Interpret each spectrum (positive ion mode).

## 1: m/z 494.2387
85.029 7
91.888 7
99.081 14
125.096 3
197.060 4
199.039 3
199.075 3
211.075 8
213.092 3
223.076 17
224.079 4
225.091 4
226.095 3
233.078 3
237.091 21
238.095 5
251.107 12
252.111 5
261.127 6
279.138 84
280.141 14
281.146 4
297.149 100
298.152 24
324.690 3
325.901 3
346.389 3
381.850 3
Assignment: Fragment formulas: 297.149 C19H21O3+, 237.091 C16H13O2+. C25H36NO9+; most likely C25H32O9 as [M+NH4]+. No structure assigned. tR 191 s.

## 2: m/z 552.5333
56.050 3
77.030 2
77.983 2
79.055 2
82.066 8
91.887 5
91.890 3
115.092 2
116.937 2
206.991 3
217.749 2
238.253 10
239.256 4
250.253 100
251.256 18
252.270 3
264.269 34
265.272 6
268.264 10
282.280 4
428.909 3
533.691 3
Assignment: Fragments: 268.264 C17H34NO+, 264.269 C18H34N+, 250.253 C17H32N+, 238.253 C16H32N+, 82.066 C5H8N+. Cer 35:1;O2, C35H69NO3, [M+H]+; ceramide by its class-specific fragments. Sum composition; the individual chains are not resolved. tR 463 s.

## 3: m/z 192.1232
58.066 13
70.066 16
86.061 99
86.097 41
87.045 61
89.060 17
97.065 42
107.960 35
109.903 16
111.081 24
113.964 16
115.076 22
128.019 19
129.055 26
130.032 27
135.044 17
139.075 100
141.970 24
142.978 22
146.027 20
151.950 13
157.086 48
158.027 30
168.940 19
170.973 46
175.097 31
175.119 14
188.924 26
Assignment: Main product ions: 175.097 C8H15O4+, 157.086 C8H13O3+, 139.075 C8H11O2+, 129.055 C6H9O3+, 97.065 C6H9O+, 87.045 C4H7O2+. The ion is C8H18NO4+. tR 28 s.

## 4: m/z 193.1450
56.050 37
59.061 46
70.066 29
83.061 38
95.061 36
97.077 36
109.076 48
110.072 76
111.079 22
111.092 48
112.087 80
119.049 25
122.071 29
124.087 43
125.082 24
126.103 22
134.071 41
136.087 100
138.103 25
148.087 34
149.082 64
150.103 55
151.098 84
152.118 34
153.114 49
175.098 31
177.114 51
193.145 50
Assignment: The ion is C10H17N4+. Another ion of the same compound would help confirm this. tR 474 s.

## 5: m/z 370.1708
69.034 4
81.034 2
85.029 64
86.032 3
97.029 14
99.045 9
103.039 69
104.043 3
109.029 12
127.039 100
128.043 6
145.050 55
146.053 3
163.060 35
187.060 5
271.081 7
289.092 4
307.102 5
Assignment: Fragment formulas: 163.060 C6H11O5+, 145.050 C6H9O4+, 127.039 C6H7O3+, 103.039 C4H7O3+, 97.029 C5H5O2+, 85.029 C4H5O2+. C14H28NO10+; most likely C14H24O10 as [M+NH4]+. No structure assigned. Class: Saccharolipids. tR 72 s.
Possible structures for C14H24O10 [M+NH4]+ (probability): CCOC1OC(COC(=O)CC(C)(O)CC(=O)O)C(O)C(O)C1O, p=23%; CCOC1OC(CO)C(OC(=O)CC(C)(O)CC(=O)O)C(O)C1O, p=7%; other, p=70%

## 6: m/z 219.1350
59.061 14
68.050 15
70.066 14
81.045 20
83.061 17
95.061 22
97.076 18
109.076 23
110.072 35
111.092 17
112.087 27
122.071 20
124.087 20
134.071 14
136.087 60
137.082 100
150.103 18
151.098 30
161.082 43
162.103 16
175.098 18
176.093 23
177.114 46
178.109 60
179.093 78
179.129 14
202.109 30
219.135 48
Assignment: Fragment formulas: 178.109 C8H12N5+, 161.082 C8H9N4+, 151.098 C7H11N4+, 137.082 C6H9N4+, 136.087 C7H10N3+, 110.072 C5H8N3+. The ion is C10H15N6+. tR 485 s.

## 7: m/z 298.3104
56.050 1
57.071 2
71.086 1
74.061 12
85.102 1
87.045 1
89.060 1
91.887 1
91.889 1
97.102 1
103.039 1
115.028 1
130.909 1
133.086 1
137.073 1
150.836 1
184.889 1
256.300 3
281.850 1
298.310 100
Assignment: Assigned ions: 256.300 C17H38N+, 74.061 C3H8NO+. C19H40NO+; most likely C19H39NO as [M+H]+. No structure assigned. tR 443 s.
Possible structures for C19H39NO [M+H]+ (probability): N-hexadecyl-N-methylacetamide, CCCCCCCCCCCCCCCCN(C)C(C)=O, p=14%; other, p=86%

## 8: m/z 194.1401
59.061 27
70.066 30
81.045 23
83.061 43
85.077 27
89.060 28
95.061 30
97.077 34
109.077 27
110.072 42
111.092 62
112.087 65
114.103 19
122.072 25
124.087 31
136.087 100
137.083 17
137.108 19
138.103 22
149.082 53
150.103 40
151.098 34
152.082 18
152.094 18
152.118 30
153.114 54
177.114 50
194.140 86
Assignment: Main product ions: 136.087 C7H10N3+, 112.087 C5H10N3+, 111.092 C6H11N2+. The ion is C9H16N5+. tR 465 s.

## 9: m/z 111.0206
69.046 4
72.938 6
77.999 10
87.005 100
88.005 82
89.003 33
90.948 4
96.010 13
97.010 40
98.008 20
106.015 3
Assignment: Unassigned. tR 379 s.

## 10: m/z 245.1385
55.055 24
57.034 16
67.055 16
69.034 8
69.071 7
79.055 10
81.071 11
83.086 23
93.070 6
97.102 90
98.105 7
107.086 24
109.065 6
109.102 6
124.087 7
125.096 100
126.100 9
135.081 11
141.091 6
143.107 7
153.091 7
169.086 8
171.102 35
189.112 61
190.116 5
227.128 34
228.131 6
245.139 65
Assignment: Fragments: 125.096 C8H13O+, 97.102 C7H13+. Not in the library, but it fragments like Azelaic acid (O=C(O)CCCCCCCC(=O)O) offset by +56.0262 = +C3H4O. (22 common, 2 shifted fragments) Formula C12H20O5, [M+H]+. The scaffold is a hypothesis. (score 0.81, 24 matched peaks). tR 175 s.

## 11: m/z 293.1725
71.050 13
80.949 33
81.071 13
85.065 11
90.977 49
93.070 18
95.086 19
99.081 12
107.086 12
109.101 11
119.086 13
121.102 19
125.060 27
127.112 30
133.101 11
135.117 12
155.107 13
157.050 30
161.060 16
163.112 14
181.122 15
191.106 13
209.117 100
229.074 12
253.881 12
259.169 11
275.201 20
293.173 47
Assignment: The ion is C15H26NaO4+. Another ion of the same compound would help confirm this. tR 217 s.

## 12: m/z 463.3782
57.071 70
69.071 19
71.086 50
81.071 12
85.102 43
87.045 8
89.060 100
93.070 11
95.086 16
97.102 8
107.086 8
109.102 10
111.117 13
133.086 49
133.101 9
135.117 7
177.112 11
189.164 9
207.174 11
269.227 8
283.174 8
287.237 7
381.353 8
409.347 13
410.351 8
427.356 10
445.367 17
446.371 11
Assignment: Assigned ions: 85.102 C6H13+, 71.086 C5H11+, 69.071 C5H9+, 57.071 C4H9+. C29H51O4+; most likely C29H50O4 as [M+H]+. No structure assigned. tR 359 s.
Possible structures for C29H50O4 [M+H]+ (probability): CCC(CCC(C)C1CCC2C3COC(=O)C4CC(O)C(O)CC4(C)C3CCC12C)C(C)C, p=11%; other, p=89%

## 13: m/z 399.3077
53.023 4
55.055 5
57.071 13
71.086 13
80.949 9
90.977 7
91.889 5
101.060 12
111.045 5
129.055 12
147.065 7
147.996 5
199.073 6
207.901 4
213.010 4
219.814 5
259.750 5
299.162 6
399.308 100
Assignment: C21H44NaO5+; most likely C21H44O5 as [M+Na]+. No structure assigned. Class: Organooxygen compounds. Another ion of the same compound would help confirm this. tR 380 s.

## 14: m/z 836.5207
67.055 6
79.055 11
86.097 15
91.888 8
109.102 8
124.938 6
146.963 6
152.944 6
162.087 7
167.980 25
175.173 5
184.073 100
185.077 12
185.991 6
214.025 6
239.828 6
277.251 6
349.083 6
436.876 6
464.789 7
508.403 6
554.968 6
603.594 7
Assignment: Fragment formulas: 184.073 C5H15NO4P+, 109.102 C8H13+, 86.097 C5H12N+, 79.055 C6H7+. The ion is best explained as C49H75NO8P+. tR 403 s.

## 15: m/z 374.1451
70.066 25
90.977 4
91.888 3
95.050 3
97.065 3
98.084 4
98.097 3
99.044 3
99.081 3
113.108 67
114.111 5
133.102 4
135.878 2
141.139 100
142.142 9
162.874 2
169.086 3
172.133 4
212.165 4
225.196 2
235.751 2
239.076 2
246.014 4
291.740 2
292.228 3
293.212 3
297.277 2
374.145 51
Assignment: Fragments: 141.139 C8H17N2+, 113.108 C6H13N2+, 70.066 C4H8N+. Neutral formula C20H24ClN3S ([M+H]+); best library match prochlorperazine, SMILES CN1CCN(CCCN2c3ccccc3Sc3ccc(Cl)cc32)CC1. No standard was run, so an isomer is possible. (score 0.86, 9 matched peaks). tR 230 s.

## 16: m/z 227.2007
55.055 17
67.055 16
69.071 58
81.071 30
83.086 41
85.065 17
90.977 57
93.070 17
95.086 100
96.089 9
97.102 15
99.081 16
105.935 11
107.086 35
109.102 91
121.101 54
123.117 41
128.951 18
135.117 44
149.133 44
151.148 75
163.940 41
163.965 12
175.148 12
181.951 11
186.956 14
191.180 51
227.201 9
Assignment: Fragment formulas: 151.148 C11H19+, 109.102 C8H13+, 95.086 C7H11+, 69.071 C5H9+. The ion is C14H27O2+. tR 290 s.

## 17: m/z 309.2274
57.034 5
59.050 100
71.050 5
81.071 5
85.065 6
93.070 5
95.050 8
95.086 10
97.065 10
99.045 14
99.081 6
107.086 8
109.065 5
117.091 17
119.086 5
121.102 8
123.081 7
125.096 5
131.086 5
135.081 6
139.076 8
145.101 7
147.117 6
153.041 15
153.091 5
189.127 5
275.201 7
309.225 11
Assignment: Peaks explained: 117.091 C6H13O2+, 99.045 C5H7O2+, 97.065 C6H9O+, 95.086 C7H11+, 95.050 C6H7O+, 59.050 C3H7O+. C15H33O6+; most likely C15H32O6 as [M+H]+. No structure assigned. Class: Organooxygen compounds. tR 187 s.
Possible structures for C15H32O6 [M+H]+ (probability): PPG (5), CC(O)COC(C)COC(C)COC(C)COC(C)CO, p=12%; other, p=88%

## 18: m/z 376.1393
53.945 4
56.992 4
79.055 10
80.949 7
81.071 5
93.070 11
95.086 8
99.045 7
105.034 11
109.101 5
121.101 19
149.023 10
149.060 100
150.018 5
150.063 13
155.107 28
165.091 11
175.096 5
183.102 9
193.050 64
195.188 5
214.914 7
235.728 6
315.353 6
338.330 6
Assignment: Fragment formulas: 193.050 C10H9O4+, 155.107 C9H15O2+, 149.060 C9H9O2+, 121.101 C9H13+. C19H22NO7+; most likely C19H18O7 as [M+NH4]+. No structure assigned. Class: Benzene and substituted derivatives. tR 260 s.

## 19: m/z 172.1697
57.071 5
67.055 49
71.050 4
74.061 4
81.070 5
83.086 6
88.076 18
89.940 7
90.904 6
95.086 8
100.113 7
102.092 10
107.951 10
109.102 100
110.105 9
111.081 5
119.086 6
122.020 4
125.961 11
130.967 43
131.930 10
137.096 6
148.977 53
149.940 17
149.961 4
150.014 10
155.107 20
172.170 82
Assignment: Fragments: 109.102 C8H13+, 102.092 C5H12NO+, 88.076 C4H10NO+, 67.055 C5H7+. C10H22NO+; most likely C10H21NO as [M+H]+. No structure assigned. tR 268 s.

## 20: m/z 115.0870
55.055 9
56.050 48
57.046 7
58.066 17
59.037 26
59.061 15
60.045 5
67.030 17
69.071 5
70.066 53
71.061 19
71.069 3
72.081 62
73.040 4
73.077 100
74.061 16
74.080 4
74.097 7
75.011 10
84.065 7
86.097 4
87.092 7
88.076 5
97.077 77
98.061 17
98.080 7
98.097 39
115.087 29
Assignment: Assigned ions: 97.077 C5H9N2+, 73.077 C3H9N2+, 72.081 C4H10N+. C5H11N2O+; most likely C5H10N2O as [M+H]+. No structure assigned. tR 470 s.

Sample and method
Organism or sample type: Homo sapiens
Acquired on: Q Exactive
Study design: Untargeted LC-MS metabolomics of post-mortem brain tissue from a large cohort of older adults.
This injection: material: brain tissue
Title: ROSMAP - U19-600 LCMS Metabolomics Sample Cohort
